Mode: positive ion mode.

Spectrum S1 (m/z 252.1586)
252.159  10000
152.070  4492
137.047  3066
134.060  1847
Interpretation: C14H22NO3+; most likely C14H21NO3 as [M+H]+. No structure assigned. Retention time: 4.5 min.
Peaks:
- m/z 134.060 C8H8NO+
- m/z 137.047 C7H7NO2+•
- m/z 152.070 C8H10NO2+
- m/z 252.159 precursor
Structure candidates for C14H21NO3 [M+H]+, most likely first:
- 45% 2-butoxyethyl 4-(methylamino)benzoate, CCCCOCCOC(=O)c1ccc(NC)cc1
- 7% 2-(2-methylpropoxy)ethyl 4-(methylamino)benzoate, CNc1ccc(C(=O)OCCOCC(C)C)cc1
- 4% 2-[(2-methylpropan-2-yl)oxy]ethyl 4-(methylamino)benzoate, CNc1ccc(C(=O)OCCOC(C)(C)C)cc1
- 44% none of these

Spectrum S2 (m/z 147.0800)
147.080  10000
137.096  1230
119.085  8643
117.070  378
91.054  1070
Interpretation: Composition C10H11O+; not identified further. Retention time: 4.7 min.
Peaks:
- m/z 91.054 C7H7+
- m/z 117.070 C9H9+
- m/z 119.085 C9H11+
- m/z 147.080 precursor

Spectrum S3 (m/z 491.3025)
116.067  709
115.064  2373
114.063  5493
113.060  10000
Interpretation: Not annotated. Retention time: 4.8 min.

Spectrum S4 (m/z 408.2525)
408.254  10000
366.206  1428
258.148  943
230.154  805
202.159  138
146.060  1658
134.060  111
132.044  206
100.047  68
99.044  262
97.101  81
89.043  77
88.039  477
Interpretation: Composition C26H34NO3+; not identified further. Retention time: 4.9 min.
Peaks:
- m/z 88.039 C3H6NO2+
- m/z 97.101 C7H13+
- m/z 99.044 C5H7O2+
- m/z 132.044 C8H6NO+
- m/z 134.060 C8H8NO+
- m/z 146.060 C9H8NO+
- m/z 202.159 C14H20N+
- m/z 230.154 C15H20NO+
- m/z 258.148 C16H20NO2+
- m/z 366.206 C23H28NO3+
- m/z 408.254 precursor

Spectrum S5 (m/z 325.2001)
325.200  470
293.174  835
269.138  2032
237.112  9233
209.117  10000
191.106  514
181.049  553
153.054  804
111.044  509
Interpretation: Tentative composition C18H29O5+. Retention time: 4.9 min.
Peaks:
- m/z 111.044 C6H7O2+
- m/z 153.054 C8H9O3+
- m/z 181.049 C9H9O4+
- m/z 191.106 C12H15O2+
- m/z 209.117 C12H17O3+
- m/z 237.112 C13H17O4+
- m/z 269.138 C14H21O5+
- m/z 293.174 C17H25O4+
- m/z 325.200 precursor

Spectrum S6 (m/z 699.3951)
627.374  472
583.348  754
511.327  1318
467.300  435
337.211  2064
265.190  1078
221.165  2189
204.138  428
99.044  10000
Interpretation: Unassigned. Retention time: 5.0 min.

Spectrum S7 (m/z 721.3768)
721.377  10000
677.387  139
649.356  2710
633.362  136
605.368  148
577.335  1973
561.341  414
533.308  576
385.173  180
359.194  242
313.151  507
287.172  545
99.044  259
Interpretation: No annotation. Retention time: 5.0 min.

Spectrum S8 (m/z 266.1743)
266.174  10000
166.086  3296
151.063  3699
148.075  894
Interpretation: C15H24NO3+; most likely C15H23NO3 as [M+H]+. No structure assigned. Retention time: 5.0 min.
Peaks:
- m/z 148.075 C9H10NO+
- m/z 151.063 C8H9NO2+•
- m/z 166.086 C9H12NO2+
- m/z 266.174 precursor
Structure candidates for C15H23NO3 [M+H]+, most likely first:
- 46% 2-butoxyethyl 4-(dimethylamino)benzoate, CCCCOCCOC(=O)c1ccc(N(C)C)cc1
- 23% 6-hydroxyhexyl 4-(dimethylamino)benzoate, CN(C)c1ccc(C(=O)OCCCCCCO)cc1
- 31% none of these

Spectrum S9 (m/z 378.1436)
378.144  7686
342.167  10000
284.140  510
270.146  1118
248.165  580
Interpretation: Not annotated. Retention time: 5.1 min.

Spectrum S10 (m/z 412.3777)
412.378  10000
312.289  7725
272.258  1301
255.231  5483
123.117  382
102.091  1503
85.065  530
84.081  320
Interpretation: C25H50NO3+; most likely C25H49NO3 as [M+H]+. No structure assigned. Retention time: 5.2 min.
Peaks:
- m/z 84.081 C5H10N+
- m/z 85.065 C5H9O+
- m/z 102.091 C5H12NO+
- m/z 123.117 C9H15+
- m/z 255.231 C16H31O2+
- m/z 272.258 C16H34NO2+
- m/z 312.289 C19H38NO2+
- m/z 412.378 precursor
Structure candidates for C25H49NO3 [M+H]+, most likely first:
- 18% CCCCCCCCCCCCCC(=O)OCCN1C(C)(C)CC(O)CC1(C)C (in silico)
- 82% none of these

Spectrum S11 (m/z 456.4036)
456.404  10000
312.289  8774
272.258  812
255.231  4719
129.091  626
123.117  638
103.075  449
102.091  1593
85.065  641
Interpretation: Composition C27H54NO4+; not identified further. Likely class: Fatty Acyls. Retention time: 5.2 min.
Peaks:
- m/z 85.065 C5H9O+
- m/z 102.091 C5H12NO+
- m/z 103.075 C5H11O2+
- m/z 123.117 C9H15+
- m/z 129.091 C7H13O2+
- m/z 255.231 C16H31O2+
- m/z 272.258 C16H34NO2+
- m/z 312.289 C19H38NO2+
- m/z 456.404 precursor

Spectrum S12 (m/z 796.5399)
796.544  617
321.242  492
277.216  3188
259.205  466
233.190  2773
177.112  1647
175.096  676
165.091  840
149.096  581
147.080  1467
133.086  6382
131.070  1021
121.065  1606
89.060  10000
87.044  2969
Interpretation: C40H78NO14+; most likely C40H74O14 as [M+NH4]+. No structure assigned. Retention time: 5.2 min.
Peaks:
- m/z 87.044 C4H7O2+
- m/z 89.060 C4H9O2+
- m/z 121.065 C8H9O+
- m/z 131.070 C6H11O3+
- m/z 133.086 C6H13O3+
- m/z 147.080 C10H11O+
- m/z 149.096 C10H13O+
- m/z 165.091 C10H13O2+
- m/z 175.096 C8H15O4+
- m/z 177.112 C8H17O4+
- m/z 233.190 C16H25O+
- m/z 259.205 C18H27O+
- m/z 277.216 C18H29O2+
- m/z 321.242 C20H33O3+
- m/z 796.544 precursor
Structure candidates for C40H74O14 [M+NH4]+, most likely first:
- 48% Triton X-100.13, CC(C)(C)CC(C)(C)c1ccc(OCCOCCOCCOCCOCCOCCOCCOCCOCCOCCOCCOCCOCCO)cc1
- 15% CCCCCCCCc1ccc(OCCOCCOCCOCCOCCOCCOCCOCCOCCOCCOCCOCCOCCO)cc1
- 37% none of these

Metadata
Species: Homo sapiens
MS platform: Q Exactive
Sample: method: C18 reverse phase, ESI positive, Q Exactive; material: tooth powder; clinical group: no disease reported; extract: methanol-water (1:1)
Title: phase2 1000 teeth
Repository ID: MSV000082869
